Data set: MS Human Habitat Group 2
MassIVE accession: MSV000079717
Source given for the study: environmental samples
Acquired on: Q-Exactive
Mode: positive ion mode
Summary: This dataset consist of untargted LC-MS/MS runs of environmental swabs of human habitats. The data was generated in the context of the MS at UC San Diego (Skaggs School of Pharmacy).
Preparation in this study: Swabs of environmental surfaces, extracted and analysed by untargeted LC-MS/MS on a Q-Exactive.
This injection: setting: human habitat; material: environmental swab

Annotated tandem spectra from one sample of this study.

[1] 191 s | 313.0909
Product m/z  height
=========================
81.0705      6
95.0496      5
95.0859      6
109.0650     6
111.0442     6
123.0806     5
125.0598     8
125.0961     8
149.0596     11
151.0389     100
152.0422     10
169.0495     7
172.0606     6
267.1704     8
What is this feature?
Ion formula C14H17O8+; adduct and structure open.
Assigned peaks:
81.0705: C6H9+
95.0496: C6H7O+
95.0859: C7H11+
109.0650: C7H9O+
111.0442: C6H7O2+
125.0598: C7H9O2+
149.0596: C9H9O2+
151.0389: C8H7O3+
169.0495: C8H9O4+

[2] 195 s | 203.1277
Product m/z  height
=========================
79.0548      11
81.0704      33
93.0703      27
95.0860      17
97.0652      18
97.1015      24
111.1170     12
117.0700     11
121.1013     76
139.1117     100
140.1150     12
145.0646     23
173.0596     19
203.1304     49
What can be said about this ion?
Likely formula C10H18O4 ([M+H]+, ion C10H19O4+).
Ranked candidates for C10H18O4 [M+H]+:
39% Sebacic acid, O=C(O)CCCCCCCCC(=O)O
61% other
Assigned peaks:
79.0548: C6H7+
81.0704: C6H9+
93.0703: C7H9+
95.0860: C7H11+
97.0652: C6H9O+
97.1015: C7H13+
111.1170: C8H15+
117.0700: C9H9+
121.1013: C9H13+
139.1117: C9H15O+
203.1304: precursor

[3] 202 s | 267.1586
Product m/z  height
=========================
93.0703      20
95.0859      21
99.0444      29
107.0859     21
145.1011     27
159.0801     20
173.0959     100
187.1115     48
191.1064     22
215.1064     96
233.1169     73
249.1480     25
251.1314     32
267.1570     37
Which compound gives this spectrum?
Ion formula C15H23O4+; adduct and structure open.
Assigned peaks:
93.0703: C7H9+
95.0859: C7H11+
99.0444: C5H7O2+
107.0859: C8H11+
145.1011: C11H13+
173.0959: C12H13O+
187.1115: C13H15O+
191.1064: C12H15O2+
215.1064: C14H15O2+
233.1169: C14H17O3+
249.1480: C15H21O3+
267.1570: precursor

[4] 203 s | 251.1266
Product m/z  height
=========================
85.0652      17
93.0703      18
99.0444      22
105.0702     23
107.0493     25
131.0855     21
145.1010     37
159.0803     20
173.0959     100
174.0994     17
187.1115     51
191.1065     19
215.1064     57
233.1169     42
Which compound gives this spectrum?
Ion formula C14H19O4+; adduct and structure open.
Assigned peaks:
85.0652: C5H9O+
93.0703: C7H9+
99.0444: C5H7O2+
105.0702: C8H9+
107.0493: C7H7O+
131.0855: C10H11+
145.1010: C11H13+
159.0803: C11H11O+
173.0959: C12H13O+
187.1115: C13H15O+
191.1065: C12H15O2+
215.1064: C14H15O2+
233.1169: C14H17O3+

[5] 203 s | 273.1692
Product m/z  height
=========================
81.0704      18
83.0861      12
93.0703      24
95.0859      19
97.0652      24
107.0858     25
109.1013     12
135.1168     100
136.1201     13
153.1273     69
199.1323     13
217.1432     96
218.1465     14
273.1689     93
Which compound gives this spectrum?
Likely formula C14H24O5 ([M+H]+, ion C14H25O5+).
Assigned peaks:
81.0704: C6H9+
83.0861: C6H11+
93.0703: C7H9+
95.0859: C7H11+
97.0652: C6H9O+
107.0858: C8H11+
109.1013: C8H13+
135.1168: C10H15+
153.1273: C10H17O+
199.1323: C11H19O3+
217.1432: C11H21O4+
273.1689: precursor

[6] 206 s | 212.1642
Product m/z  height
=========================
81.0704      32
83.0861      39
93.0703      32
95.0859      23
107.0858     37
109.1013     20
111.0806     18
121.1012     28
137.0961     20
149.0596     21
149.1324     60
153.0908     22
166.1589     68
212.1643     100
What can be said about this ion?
Ion formula C12H22NO2+; adduct and structure open.
Assigned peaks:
81.0704: C6H9+
83.0861: C6H11+
93.0703: C7H9+
95.0859: C7H11+
107.0858: C8H11+
109.1013: C8H13+
111.0806: C7H11O+
121.1012: C9H13+
137.0961: C9H13O+
149.1324: C11H17+
153.0908: C9H13O2+
166.1589: C11H20N+
212.1643: precursor

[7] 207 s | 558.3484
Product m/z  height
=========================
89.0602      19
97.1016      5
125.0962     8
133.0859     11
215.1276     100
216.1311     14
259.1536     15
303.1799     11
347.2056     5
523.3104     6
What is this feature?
Likely formula C25H48O12 ([M+NH4]+, ion C25H52NO12+).
Ranked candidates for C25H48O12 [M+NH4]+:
9% O=C(O)CCCCCCCC(=O)OCCOCCOCCOCCOCCOCCOCCOCCO (in silico)
4% O=C(CCCCCCCC(=O)OCCOCCOCCOCCO)OCCOCCOCCOCCO (in silico)
87% other
Assigned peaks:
89.0602: C4H9O2+
97.1016: C7H13+
133.0859: C6H13O3+
215.1276: C11H19O4+
259.1536: C13H23O5+
303.1799: C15H27O6+
523.3104: C25H47O11+

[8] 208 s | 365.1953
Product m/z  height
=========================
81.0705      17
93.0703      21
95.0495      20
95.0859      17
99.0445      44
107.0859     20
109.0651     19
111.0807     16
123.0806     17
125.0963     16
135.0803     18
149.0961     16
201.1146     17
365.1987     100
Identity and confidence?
Formula C20H28O6 ([M+H]+), rings plus double bonds: 7. No structure assigned.
Assigned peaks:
81.0705: C6H9+
93.0703: C7H9+
95.0495: C6H7O+
95.0859: C7H11+
99.0445: C5H7O2+
107.0859: C8H11+
109.0651: C7H9O+
111.0807: C7H11O+
149.0961: C10H13O+
365.1987: precursor

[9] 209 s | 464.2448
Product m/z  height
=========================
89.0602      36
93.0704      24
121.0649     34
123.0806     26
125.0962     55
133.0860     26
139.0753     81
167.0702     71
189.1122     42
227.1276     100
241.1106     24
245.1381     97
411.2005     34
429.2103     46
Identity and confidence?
Ion formula C21H38NO10+; adduct and structure open.
Assigned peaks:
89.0602: C4H9O2+
93.0704: C7H9+
121.0649: C8H9O+
133.0860: C6H13O3+
139.0753: C8H11O2+
167.0702: C9H11O3+
189.1122: C9H17O4+
227.1276: C12H19O4+
241.1106: C15H15NO2+•
245.1381: C12H21O5+
411.2005: C21H31O8+
429.2103: C21H33O9+

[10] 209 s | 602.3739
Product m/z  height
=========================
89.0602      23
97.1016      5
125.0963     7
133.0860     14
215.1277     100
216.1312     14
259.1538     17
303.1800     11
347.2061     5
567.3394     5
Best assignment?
Likely formula C27H52O13 ([M+NH4]+, ion C27H56NO13+).
Ranked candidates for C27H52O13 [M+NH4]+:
15% O=C(O)CCCCCCCC(=O)OCCOCCOCCOCCOCCOCCOCCOCCOCCO (in silico)
7% O=C(CCCCCCCC(=O)OCCOCCOCCOCCOCCO)OCCOCCOCCOCCO (in silico)
78% other
Assigned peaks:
89.0602: C4H9O2+
97.1016: C7H13+
133.0860: C6H13O3+
215.1277: C11H19O4+
259.1538: C13H23O5+
303.1800: C15H27O6+
567.3394: C27H51O12+

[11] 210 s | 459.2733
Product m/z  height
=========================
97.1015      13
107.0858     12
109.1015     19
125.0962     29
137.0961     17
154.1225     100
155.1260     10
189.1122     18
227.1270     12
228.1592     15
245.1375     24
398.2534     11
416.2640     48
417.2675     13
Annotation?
Likely formula C22H38N2O8 ([M+H]+, ion C22H39N2O8+).
Assigned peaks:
97.1015: C7H13+
107.0858: C8H11+
109.1015: C8H13+
137.0961: C9H13O+
154.1225: C9H16NO+
189.1122: C9H17O4+
227.1270: C12H19O4+
228.1592: C12H22NO3+
245.1375: C12H21O5+
398.2534: C21H36NO6+
416.2640: C21H38NO7+

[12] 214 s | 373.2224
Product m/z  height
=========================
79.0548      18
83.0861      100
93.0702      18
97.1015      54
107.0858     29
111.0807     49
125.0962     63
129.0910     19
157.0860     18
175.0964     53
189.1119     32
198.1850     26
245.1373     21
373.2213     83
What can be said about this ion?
Ion formula C19H33O7+; adduct and structure open. This ion alone may not settle the call.
Assigned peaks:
79.0548: C6H7+
83.0861: C6H11+
93.0702: C7H9+
97.1015: C7H13+
107.0858: C8H11+
111.0807: C7H11O+
129.0910: C7H13O2+
157.0860: C8H13O3+
175.0964: C8H15O4+
189.1119: C9H17O4+
245.1373: C12H21O5+
373.2213: precursor
